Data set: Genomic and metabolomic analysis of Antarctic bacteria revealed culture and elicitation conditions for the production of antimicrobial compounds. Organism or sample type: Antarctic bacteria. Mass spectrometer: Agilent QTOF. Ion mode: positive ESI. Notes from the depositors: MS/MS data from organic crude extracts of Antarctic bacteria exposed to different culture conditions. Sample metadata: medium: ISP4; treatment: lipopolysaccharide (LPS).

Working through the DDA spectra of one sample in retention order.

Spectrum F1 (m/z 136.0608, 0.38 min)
50.002 Th / 271 [C3N+],
50.014 Th / 141,
51.008 Th / 99,
53.011 Th / 189,
55.027 Th / 102,
55.934 Th / 45,
65.012 Th / 999 [C3HN2+],
66.020 Th / 220,
67.936 Th / 45,
76.003 Th / 171,
77.014 Th / 101 [C4HN2+],
81.935 Th / 36,
93.057 Th / 133
Which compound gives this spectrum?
Composition C5H6N5+; not identified further. (p = 0.99)

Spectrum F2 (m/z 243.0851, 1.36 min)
51.022 Th / 198 [C4H3+],
61.009 Th / 36,
65.036 Th / 38,
70.063 Th / 41,
75.023 Th / 58,
77.038 Th / 999 [C6H5+ phenyl],
78.041 Th / 161,
89.037 Th / 44 [C7H5+],
91.052 Th / 188,
103.054 Th / 130 [C8H7+],
104.045 Th / 73,
116.047 Th / 59,
117.057 Th / 80,
120.957 Th / 32
Identity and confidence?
lumichrome, Cc1cc2nc3[nH]c(=O)[nH]c(=O)c3nc2cc1C; C12H10N4O2, [M+H]+. No standard was run. (p = 0.95).
Ranked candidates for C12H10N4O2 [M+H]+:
  0.95 lumichrome, Cc1cc2nc3[nH]c(=O)[nH]c(=O)c3nc2cc1C
  0.05 something else

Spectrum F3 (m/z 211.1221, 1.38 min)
51.024 Th / 152 [C4H3+],
77.038 Th / 598 [C6H5+],
78.045 Th / 80,
89.038 Th / 120 [C7H5+],
90.044 Th / 66,
101.036 Th / 212,
102.046 Th / 236,
104.045 Th / 86,
113.036 Th / 280,
115.052 Th / 466 [C9H7+],
116.055 Th / 90,
126.045 Th / 166,
127.052 Th / 705 [C10H7+],
128.051 Th / 599,
129.054 Th / 164,
140.046 Th / 229,
141.053 Th / 63,
153.054 Th / 124,
154.064 Th / 999 [C11H8N+],
155.071 Th / 139,
180.070 Th / 129,
181.076 Th / 86 [C12H9N2+]
Best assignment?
C14H15N2+; most likely C14H14N2 as [M+H]+. No structure assigned. (p = 0.94).
Ranked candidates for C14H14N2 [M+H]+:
  0.41 1-propyl-9H-pyrido[3,4-b]indole, CCCc1nccc2c1[nH]c1ccccc12
  0.59 something else

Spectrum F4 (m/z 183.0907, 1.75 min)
50.014 Th / 451,
51.022 Th / 737 [C4H3+],
52.030 Th / 368,
63.022 Th / 655 [C5H3+],
65.039 Th / 376 [C5H5+],
75.021 Th / 833,
77.036 Th / 996,
80.047 Th / 213,
86.014 Th / 372,
87.019 Th / 207,
88.023 Th / 234,
89.038 Th / 999 [C7H5+],
101.036 Th / 339,
113.036 Th / 464,
114.042 Th / 243,
115.053 Th / 423 [C9H7+],
126.043 Th / 460,
127.055 Th / 664 [C10H7+],
128.054 Th / 300,
129.049 Th / 232,
139.053 Th / 742 [C11H7+],
140.050 Th / 621 [C10H6N+]
What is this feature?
C12H11N2+; most likely C12H10N2 as [M+H]+. No structure assigned. (p = 0.97).
Ranked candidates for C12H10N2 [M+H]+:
  0.07 5,10-dihydrophenazine, c1ccc2c(c1)Nc1ccccc1N2
  0.05 9H-carbazol-3-amine, Nc1ccc2[nH]c3ccccc3c2c1
  0.88 something else

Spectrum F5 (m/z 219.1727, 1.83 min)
51.021 Th / 514 [C4H3+],
53.038 Th / 367 [C4H5+],
55.053 Th / 247 [C4H7+],
63.023 Th / 136 [C5H3+],
65.039 Th / 354 [C5H5+],
67.053 Th / 123 [C5H7+],
77.037 Th / 661 [C6H5+],
78.044 Th / 217,
79.054 Th / 480 [C6H7+],
88.022 Th / 133,
91.051 Th / 756,
105.071 Th / 98 [C8H9+],
107.086 Th / 140 [C8H11+],
115.053 Th / 999 [C9H7+],
116.059 Th / 460,
117.067 Th / 152,
117.078 Th / 117,
127.050 Th / 181,
128.061 Th / 406,
129.066 Th / 173,
141.070 Th / 107,
177.058 Th / 100
Annotation?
Composition C15H23O+; not identified further. (p = 0.99)

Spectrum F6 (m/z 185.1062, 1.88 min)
51.022 Th / 833 [C4H3+],
52.028 Th / 169,
53.038 Th / 570 [C4H5+],
54.040 Th / 266,
63.023 Th / 165 [C5H3+],
65.039 Th / 678 [C5H5+],
66.029 Th / 116,
66.046 Th / 454,
75.023 Th / 117,
77.038 Th / 280 [C6H5+],
78.037 Th / 134,
80.049 Th / 999 [C5H6N+],
81.053 Th / 261,
82.054 Th / 121,
88.019 Th / 131,
89.038 Th / 386 [C7H5+],
93.055 Th / 148,
113.038 Th / 169 [C9H5+],
126.043 Th / 129,
139.053 Th / 184 [C11H7+],
140.051 Th / 205,
166.062 Th / 123
What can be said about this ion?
C12H13N2+; most likely C12H12N2 as [M+H]+. No structure assigned. (p = 0.98)

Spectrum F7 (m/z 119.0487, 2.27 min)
50.014 Th / 999,
51.010 Th / 222,
51.023 Th / 796 [C4H3+],
62.014 Th / 658,
63.022 Th / 517 [C5H3+],
65.041 Th / 56,
74.017 Th / 73
Identity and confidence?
Composition C8H7O+; not identified further. (p = 1.00)

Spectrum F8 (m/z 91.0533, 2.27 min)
50.014 Th / 999,
51.023 Th / 136 [C4H3+],
54.005 Th / 111,
61.008 Th / 530,
62.015 Th / 45,
74.013 Th / 197
What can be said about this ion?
Ion formula probably C7H7+. (p = 0.79)

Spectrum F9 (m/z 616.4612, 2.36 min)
55.057 Th / 45,
57.069 Th / 999 [C4H9+],
58.072 Th / 35,
71.046 Th / 94,
71.084 Th / 573 [C5H11+],
73.064 Th / 114 [C4H9O+],
74.066 Th / 40,
85.101 Th / 285 [C6H13+],
87.041 Th / 110,
89.060 Th / 445 [C4H9O2+],
91.049 Th / 40,
97.098 Th / 40,
105.068 Th / 39,
119.084 Th / 40 [C9H11+],
158.094 Th / 38,
212.131 Th / 36,
222.119 Th / 50,
241.142 Th / 54 [C13H21O4+],
317.109 Th / 40,
356.167 Th / 31
Which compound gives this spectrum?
C30H66NO11+; most likely C30H62O11 as [M+NH4]+. No structure assigned. (p = 0.94).
Ranked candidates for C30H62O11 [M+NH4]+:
  0.49 CCCCCCCCCCOCCOCCOCCOCCOCCOCCOCCOCCOCCOCCO
  0.51 something else

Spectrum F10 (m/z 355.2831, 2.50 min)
55.054 Th / 999 [C4H7+],
56.055 Th / 45,
57.032 Th / 539 [C3H5O+],
57.068 Th / 276,
59.047 Th / 63,
61.012 Th / 55,
67.053 Th / 474 [C5H7+],
69.069 Th / 234 [C5H9+],
71.084 Th / 222 [C5H11+],
72.046 Th / 53,
79.054 Th / 128 [C6H7+],
81.069 Th / 310 [C6H9+],
83.082 Th / 112,
93.068 Th / 41 [C7H9+],
95.083 Th / 137,
99.079 Th / 58 [C6H11O+],
119.081 Th / 85,
128.056 Th / 101,
159.055 Th / 52,
171.105 Th / 76,
195.080 Th / 47,
296.123 Th / 96
What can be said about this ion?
Composition C21H39O4+; not identified further. (p = 1.00)

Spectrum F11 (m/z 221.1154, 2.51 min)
50.013 Th / 169,
51.024 Th / 205 [C4H3+],
53.037 Th / 119 [C4H5+],
65.036 Th / 342,
68.055 Th / 80,
77.038 Th / 999 [C6H5+],
78.046 Th / 77,
79.052 Th / 129 [C6H7+],
89.034 Th / 87,
90.042 Th / 104,
91.053 Th / 194 [C7H7+],
92.056 Th / 58,
105.028 Th / 49,
106.076 Th / 63,
115.053 Th / 167 [C9H7+],
116.055 Th / 116,
121.061 Th / 85,
131.046 Th / 76,
134.035 Th / 96,
142.067 Th / 59,
153.054 Th / 48 [C8H9O3+],
190.058 Th / 82
Best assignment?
C13H17O3+; most likely C13H16O3 as [M+H]+. No structure assigned. (p = 0.91)

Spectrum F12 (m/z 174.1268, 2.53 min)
50.016 Th / 51,
51.023 Th / 809 [C4H3+],
52.015 Th / 45,
52.033 Th / 52,
54.034 Th / 52 [C3H4N+],
63.023 Th / 389 [C5H3+],
64.028 Th / 51,
65.038 Th / 337 [C5H5+],
67.044 Th / 85,
74.013 Th / 51,
76.029 Th / 44,
77.038 Th / 999 [C6H5+],
89.038 Th / 232 [C7H5+],
91.052 Th / 245,
102.049 Th / 43,
115.052 Th / 413 [C9H7+],
116.059 Th / 84,
117.056 Th / 113,
127.054 Th / 75,
128.057 Th / 146,
130.063 Th / 52,
131.067 Th / 50
What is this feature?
Composition C12H16N+; not identified further. (p = 1.00)
